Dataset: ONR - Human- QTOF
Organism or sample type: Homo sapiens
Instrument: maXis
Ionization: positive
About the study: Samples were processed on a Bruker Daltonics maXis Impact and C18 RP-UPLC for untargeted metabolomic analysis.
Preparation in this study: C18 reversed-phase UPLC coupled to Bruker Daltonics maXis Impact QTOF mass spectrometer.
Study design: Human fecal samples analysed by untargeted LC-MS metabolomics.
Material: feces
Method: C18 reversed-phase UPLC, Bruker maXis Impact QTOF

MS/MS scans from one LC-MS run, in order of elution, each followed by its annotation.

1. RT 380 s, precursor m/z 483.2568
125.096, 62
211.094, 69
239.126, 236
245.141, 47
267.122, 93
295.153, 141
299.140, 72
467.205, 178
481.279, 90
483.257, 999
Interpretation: Ion C23H40NaO9+, likely [M+Na]+ of C23H40O9; structure open. Likely class: Glycerolipids.
Annotated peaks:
- 483.257: C23H40NaO9+ precursor
- 295.153: C14H24NaO5+
- 239.126: C11H20NaO4+
- 211.094: C9H16NaO4+
- 125.096: C8H13O+

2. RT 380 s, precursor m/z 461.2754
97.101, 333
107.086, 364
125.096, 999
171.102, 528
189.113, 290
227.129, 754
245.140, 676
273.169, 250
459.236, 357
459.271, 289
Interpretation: Ion C23H41O9+, likely [M+H]+ of C23H40O9; structure open. Likely class: Glycerolipids.
Annotated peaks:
- 273.169: C14H25O5+
- 227.129: C12H19O4+
- 189.113: C9H17O4+
- 171.102: C9H15O3+
- 125.096: C8H13O+
- 107.086: C8H11+
- 97.101: C7H13+

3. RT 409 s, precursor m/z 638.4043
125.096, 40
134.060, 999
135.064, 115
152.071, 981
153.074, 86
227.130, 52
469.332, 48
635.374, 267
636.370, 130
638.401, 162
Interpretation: Ion C38H56NO7+, likely [M+H]+ of C38H55NO7; structure open. Likely class: Prenol lipids.
Possible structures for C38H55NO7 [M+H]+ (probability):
- 0.44 CNc1ccccc1C(=O)OC1CC2(C)C(O)CC3(C)C(C(=O)CC4C5(C)CCC(O)C(C)(CO)C5CCC43C)C2CC1(C)C=O
- 0.18 CNc1ccccc1C(=O)OC1CC2(C)C(O)CC3(C)C4(C)CCC5C(C)(CO)C(O)CCC5(C)C4CC4OC43C2CC1(C)C=O
- 0.38 other
Annotated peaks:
- 638.401: C38H56NO7+ precursor
- 469.332: C30H45O4+
- 152.071: C8H10NO2+
- 134.060: C8H8NO+
- 125.096: C8H13O+

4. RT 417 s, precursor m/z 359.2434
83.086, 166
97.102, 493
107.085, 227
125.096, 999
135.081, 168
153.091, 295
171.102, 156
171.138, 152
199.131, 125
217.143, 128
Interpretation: Ion C19H35O6+, likely [M+H]+ of C19H34O6; structure open. Likely class: Fatty Acyls.
Possible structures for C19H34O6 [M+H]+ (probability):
- 0.15 CCOC(=O)CCCCCCCC(=O)OCCCCCCCC(=O)O (in silico)
- 0.04 CCOC(=O)CCCCCCCOC(=O)CCCCCCCC(=O)O (in silico)
- 0.81 other
Annotated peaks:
- 217.143: C11H21O4+
- 171.138: C10H19O2+
- 171.102: C9H15O3+
- 153.091: C9H13O2+
- 135.081: C9H11O+
- 125.096: C8H13O+
- 107.085: C8H11+
- 97.102: C7H13+
- 83.086: C6H11+

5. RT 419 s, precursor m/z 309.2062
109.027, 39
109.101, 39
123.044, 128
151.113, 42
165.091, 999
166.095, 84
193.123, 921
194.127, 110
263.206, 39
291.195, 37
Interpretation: The ion is C18H29O4+.
Annotated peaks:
- 193.123: C12H17O2+
- 165.091: C10H13O2+
- 151.113: C10H15O+
- 123.044: C7H7O2+

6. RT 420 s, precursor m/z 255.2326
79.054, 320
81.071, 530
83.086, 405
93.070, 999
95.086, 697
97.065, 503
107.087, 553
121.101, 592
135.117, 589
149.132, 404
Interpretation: The ion is C16H31O2+. Likely class: Fatty Acyls.
Annotated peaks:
- 135.117: C10H15+
- 121.101: C9H13+
- 107.087: C8H11+
- 97.065: C6H9O+
- 95.086: C7H11+
- 93.070: C7H9+
- 83.086: C6H11+
- 81.071: C6H9+
- 79.054: C6H7+

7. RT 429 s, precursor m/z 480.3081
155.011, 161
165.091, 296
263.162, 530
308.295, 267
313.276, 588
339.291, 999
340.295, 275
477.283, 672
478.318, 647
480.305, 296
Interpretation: Fragments are those of a lysophosphatidylethanolamine. Mass fits LPE 18:1, C23H46NO7P, as [M+H]+.
Annotated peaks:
- 480.305: C23H47NO7P+ precursor
- 339.291: C21H39O3+
- 313.276: C22H35N+•
- 308.295: C20H38NO+
- 165.091: C10H13O2+
- 155.011: C3H8O5P+

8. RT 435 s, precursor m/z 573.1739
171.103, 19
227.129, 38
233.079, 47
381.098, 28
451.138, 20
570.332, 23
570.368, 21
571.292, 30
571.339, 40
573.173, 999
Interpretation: Ion C30H30NaO10+, likely [M+Na]+ of C30H30O10; structure open. This ion alone may not settle the call.
Annotated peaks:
- 573.173: C30H30NaO10+ precursor
- 381.098: C21H17O7+
- 233.079: C11H14NaO4+
- 227.129: C12H19O4+
- 171.103: C9H15O3+

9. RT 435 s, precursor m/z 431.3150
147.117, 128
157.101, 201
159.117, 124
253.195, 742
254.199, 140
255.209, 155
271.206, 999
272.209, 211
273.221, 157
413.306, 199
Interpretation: The ion is C27H43O4+. Likely class: Steroids and steroid derivatives.
Annotated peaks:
- 413.306: C27H41O3+
- 273.221: C19H29O+
- 271.206: C19H27O+
- 253.195: C19H25+
- 159.117: C12H15+
- 157.101: C12H13+
- 147.117: C11H15+

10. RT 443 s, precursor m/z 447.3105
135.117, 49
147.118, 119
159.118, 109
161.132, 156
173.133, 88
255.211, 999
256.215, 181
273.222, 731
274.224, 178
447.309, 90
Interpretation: Ion C27H43O5+, likely [M+H]+ of C27H42O5; structure open. Likely class: Steroids and steroid derivatives.
Possible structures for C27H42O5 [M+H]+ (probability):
- 0.30 CC1COC2(OC3CC4C5CCC6CC(O)CCC6(C)C5CCC4(C)C3C2C)C(O)C1=O
- 0.04 CC1C2C(CC3C4CCC5CC(O)CCC5(C)C4CCC32C)OC12CCC(C(=O)O)CO2 (in silico)
- 0.66 other
Annotated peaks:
- 447.309: C27H43O5+ precursor
- 273.222: C19H29O+
- 255.211: C19H27+
- 173.133: C13H17+
- 161.132: C12H17+
- 159.118: C12H15+
- 147.118: C11H15+
- 135.117: C10H15+

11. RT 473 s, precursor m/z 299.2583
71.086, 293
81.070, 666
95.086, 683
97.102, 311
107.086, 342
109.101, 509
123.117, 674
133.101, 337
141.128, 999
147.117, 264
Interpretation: The ion is C18H35O3+. Likely class: Fatty Acyls.
Annotated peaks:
- 147.117: C11H15+
- 141.128: C9H17O+
- 133.101: C10H13+
- 123.117: C9H15+
- 109.101: C8H13+
- 107.086: C8H11+
- 97.102: C7H13+
- 95.086: C7H11+
- 81.070: C6H9+
- 71.086: C5H11+

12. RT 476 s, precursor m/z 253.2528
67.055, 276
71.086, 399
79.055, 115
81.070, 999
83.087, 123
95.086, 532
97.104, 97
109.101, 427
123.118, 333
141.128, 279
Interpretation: The ion is C17H33O+.
Annotated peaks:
- 141.128: C9H17O+
- 123.118: C9H15+
- 109.101: C8H13+
- 95.086: C7H11+
- 83.087: C6H11+
- 81.070: C6H9+
- 79.055: C6H7+
- 71.086: C5H11+
- 67.055: C5H7+

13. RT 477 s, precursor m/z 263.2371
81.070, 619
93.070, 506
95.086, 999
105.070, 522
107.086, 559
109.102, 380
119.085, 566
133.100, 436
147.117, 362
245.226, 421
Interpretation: The ion is C18H31O+.
Annotated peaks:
- 245.226: C18H29+
- 147.117: C11H15+
- 119.085: C9H11+
- 109.102: C8H13+
- 107.086: C8H11+
- 105.070: C8H9+
- 95.086: C7H11+
- 93.070: C7H9+
- 81.070: C6H9+

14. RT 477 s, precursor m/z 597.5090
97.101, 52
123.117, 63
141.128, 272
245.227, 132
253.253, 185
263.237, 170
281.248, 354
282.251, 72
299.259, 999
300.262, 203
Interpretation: The ion is C36H69O6+.
Annotated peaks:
- 299.259: C18H35O3+
- 281.248: C18H33O2+
- 263.237: C18H31O+
- 253.253: C17H33O+
- 245.227: C18H29+
- 141.128: C9H17O+
- 123.117: C9H15+
- 97.101: C7H13+

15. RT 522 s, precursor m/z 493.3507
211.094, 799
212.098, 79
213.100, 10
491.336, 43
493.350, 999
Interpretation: The ion is C27H50NaO6+.
Annotated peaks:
- 493.350: C27H50NaO6+ precursor
- 211.094: C9H16NaO4+

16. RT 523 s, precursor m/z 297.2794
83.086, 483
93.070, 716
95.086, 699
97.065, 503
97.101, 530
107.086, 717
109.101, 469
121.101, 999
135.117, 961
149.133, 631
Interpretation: The ion is C19H37O2+. Likely class: Fatty Acyls.
Annotated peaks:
- 149.133: C11H17+
- 135.117: C10H15+
- 121.101: C9H13+
- 109.101: C8H13+
- 107.086: C8H11+
- 97.101: C7H13+
- 97.065: C6H9O+
- 95.086: C7H11+
- 93.070: C7H9+
- 83.086: C6H11+

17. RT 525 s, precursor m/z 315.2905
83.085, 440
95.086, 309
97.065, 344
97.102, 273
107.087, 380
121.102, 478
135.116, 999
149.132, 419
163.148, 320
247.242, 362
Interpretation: Ion C19H39O3+, likely [M+H]+ of C19H38O3; structure open. Likely class: Fatty Acyls.
Annotated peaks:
- 247.242: C18H31+
- 163.148: C12H19+
- 149.132: C11H17+
- 135.116: C10H15+
- 121.102: C9H13+
- 107.087: C8H11+
- 97.102: C7H13+
- 97.065: C6H9O+
- 95.086: C7H11+
- 83.085: C6H11+

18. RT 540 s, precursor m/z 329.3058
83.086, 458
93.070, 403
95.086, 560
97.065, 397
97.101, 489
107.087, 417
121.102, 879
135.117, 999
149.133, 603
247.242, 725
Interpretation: Ion C20H41O3+, likely [M+H]+ of C20H40O3; structure open. Likely class: Fatty Acyls.
Possible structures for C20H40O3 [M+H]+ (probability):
- 0.06 ethyl 12-hydroxyoctadecanoate, CCCCCCC(O)CCCCCCCCCCC(=O)OCC
- 0.06 ethyl 10-hydroxyoctadecanoate, CCCCCCCCC(O)CCCCCCCCC(=O)OCC
- 0.04 ethyl 9-hydroxyoctadecanoate, CCCCCCCCCC(O)CCCCCCCC(=O)OCC
- 0.03 ethyl 7-hydroxyoctadecanoate, CCCCCCCCCCCC(O)CCCCCC(=O)OCC
- 0.81 other
Annotated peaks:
- 247.242: C18H31+
- 149.133: C11H17+
- 135.117: C10H15+
- 121.102: C9H13+
- 107.087: C8H11+
- 97.101: C7H13+
- 97.065: C6H9O+
- 95.086: C7H11+
- 93.070: C7H9+
- 83.086: C6H11+

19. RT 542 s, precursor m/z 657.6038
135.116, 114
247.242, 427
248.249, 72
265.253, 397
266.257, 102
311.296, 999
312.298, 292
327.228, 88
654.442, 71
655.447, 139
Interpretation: The ion is C40H81O6+. Likely class: Fatty Acyls.
Annotated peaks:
- 311.296: C20H39O2+
- 265.253: C18H33O+
- 247.242: C18H31+

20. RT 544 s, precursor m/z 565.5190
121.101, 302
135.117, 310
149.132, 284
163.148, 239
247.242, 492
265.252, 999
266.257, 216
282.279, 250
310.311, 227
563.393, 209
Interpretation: The ion is C36H69O4+. Likely class: Fatty Acyls.
Annotated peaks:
- 265.252: C18H33O+
- 247.242: C18H31+
- 163.148: C12H19+
- 149.132: C11H17+
- 135.117: C10H15+
- 121.101: C9H13+

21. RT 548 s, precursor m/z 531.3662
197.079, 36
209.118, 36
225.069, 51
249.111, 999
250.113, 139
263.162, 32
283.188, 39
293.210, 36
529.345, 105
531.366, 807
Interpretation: Ion C30H52NaO6+, likely [M+Na]+ of C30H52O6; structure open.
Annotated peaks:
- 531.366: C30H52NaO6+ precursor
- 249.111: C12H18NaO4+

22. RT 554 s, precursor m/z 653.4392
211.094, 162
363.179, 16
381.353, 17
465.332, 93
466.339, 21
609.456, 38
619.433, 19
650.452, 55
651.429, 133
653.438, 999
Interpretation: Unassigned.

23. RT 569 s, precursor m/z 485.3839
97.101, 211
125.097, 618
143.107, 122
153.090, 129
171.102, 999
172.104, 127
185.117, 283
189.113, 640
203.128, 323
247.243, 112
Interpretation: Ion C28H53O6+, likely [M+H]+ of C28H52O6; structure open.
Annotated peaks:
- 247.243: C18H31+
- 203.128: C10H19O4+
- 189.113: C9H17O4+
- 185.117: C10H17O3+
- 171.102: C9H15O3+
- 143.107: C8H15O2+
- 125.097: C8H13O+
- 97.101: C7H13+

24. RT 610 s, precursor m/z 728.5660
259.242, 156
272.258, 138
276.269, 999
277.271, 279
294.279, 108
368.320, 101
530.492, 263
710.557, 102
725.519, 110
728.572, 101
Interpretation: Lipid HexCer 35:2;O3 (C41H77NO9, [M+H]+); chains and positions are not fixed.
Annotated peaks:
- 728.572: C41H78NO9+ precursor
- 710.557: C41H76NO8+
- 294.279: C19H36NO+
- 276.269: C19H34N+
- 272.258: C16H34NO2+
- 259.242: C19H31+

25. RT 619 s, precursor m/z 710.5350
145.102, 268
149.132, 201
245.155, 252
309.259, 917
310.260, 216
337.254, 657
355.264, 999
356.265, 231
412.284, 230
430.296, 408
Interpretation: Ion C44H72NO6+, likely [M+H]+ of C44H71NO6; structure open. Likely class: Steroids and steroid derivatives.
Possible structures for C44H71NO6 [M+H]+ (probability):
- 0.21 CCCCCC=CCC=CCCCCCCCC(=O)OC1CCC2(C)C(CCC3C2CC(=O)C2(C)C(C(C)CCC(=O)NCC(=O)O)CCC32)C1 (in silico)
- 0.79 other
Annotated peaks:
- 430.296: C26H40NO4+
- 412.284: C26H38NO3+
- 355.264: C24H35O2+
- 337.254: C24H33O+
- 309.259: C23H33+
- 245.155: C16H21O2+
- 149.132: C11H17+
- 145.102: C11H13+

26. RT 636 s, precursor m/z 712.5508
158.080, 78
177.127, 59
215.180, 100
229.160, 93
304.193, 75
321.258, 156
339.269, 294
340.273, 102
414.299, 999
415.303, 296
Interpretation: The ion is C44H74NO6+. Likely class: Steroids and steroid derivatives.
Annotated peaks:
- 339.269: C24H35O+
- 321.258: C24H33+
- 304.193: C18H26NO3+
- 229.160: C16H21O+
- 215.180: C16H23+
- 177.127: C12H17O+

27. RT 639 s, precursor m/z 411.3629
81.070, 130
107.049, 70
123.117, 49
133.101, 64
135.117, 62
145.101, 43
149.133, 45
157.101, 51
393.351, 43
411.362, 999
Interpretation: The ion is C29H47O+.
Possible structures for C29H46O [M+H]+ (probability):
- 0.10 C=C(CCC(C)C1CC1C)C1CCC2C3CC=C4CC(O)CCC4(C)C3CCC12C
- 0.09 CC(=CCC(C)C1CC1C)C1CCC2C3CC=C4CC(O)CCC4(C)C3CCC12C
- 0.08 Stigmasta-7,22E,25-trien-3beta-ol, C=C(C)C(C=CC(C)C1CCC2C3=CCC4CC(O)CCC4(C)C3CCC21C)CC
- 0.07 C=C(C(C)C)C1CC1C(C)C1CCC2C3CC=C4CC(O)CCC4(C)C3CCC12C
- 0.03 Calysterol, CC(C)C1=C(CC(C)C2CCC3C4CC=C5CC(O)CCC5(C)C4CCC23C)C1C
- 0.63 other
Annotated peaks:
- 411.362: C29H47O+ precursor
- 393.351: C29H45+
- 157.101: C12H13+
- 149.133: C11H17+
- 145.101: C11H13+
- 135.117: C10H15+
- 133.101: C10H13+
- 123.117: C9H15+
- 107.049: C7H7O+
- 81.070: C6H9+

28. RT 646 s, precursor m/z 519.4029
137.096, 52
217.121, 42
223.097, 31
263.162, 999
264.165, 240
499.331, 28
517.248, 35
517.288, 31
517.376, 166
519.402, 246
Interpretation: Ion C30H56NaO5+, likely [M+Na]+ of C30H56O5; structure open. Likely class: Fatty Acyls.
Annotated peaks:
- 519.402: C30H56NaO5+ precursor
- 263.162: C14H24NaO3+
- 217.121: C12H18NaO2+
- 137.096: C9H13O+

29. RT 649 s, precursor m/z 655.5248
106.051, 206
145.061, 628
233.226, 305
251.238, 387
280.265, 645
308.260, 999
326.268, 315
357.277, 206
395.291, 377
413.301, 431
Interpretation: Ion C37H71N2O7+, likely [M+H]+ of C37H70N2O7; structure open. Likely class: Carboxylic acids and derivatives.
Possible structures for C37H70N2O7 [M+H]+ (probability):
- 0.49 CC(C)CCCCCCCCCCCC(=O)OC(CCCCCCCCCCCC(C)C)CC(=O)NCC(=O)NC(CO)C(=O)O
- 0.05 NAGlySer 15:0/17:0, CCCCCCCCCCCCCCC(=O)OC(CCCCCCCC)CCCCCCCC(=O)NCC(=O)NC(CO)C(=O)O
- 0.46 other
Annotated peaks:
- 413.301: C22H41N2O5+
- 395.291: C22H39N2O4+
- 357.277: C19H37N2O4+
- 308.260: C19H34NO2+
- 280.265: C18H34NO+
- 251.238: C17H31O+
- 233.226: C17H29+
- 145.061: C5H9N2O3+
- 106.051: C3H8NO3+

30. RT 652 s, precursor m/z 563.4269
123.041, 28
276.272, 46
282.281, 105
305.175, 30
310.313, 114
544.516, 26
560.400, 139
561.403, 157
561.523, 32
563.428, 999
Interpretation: Not annotated.
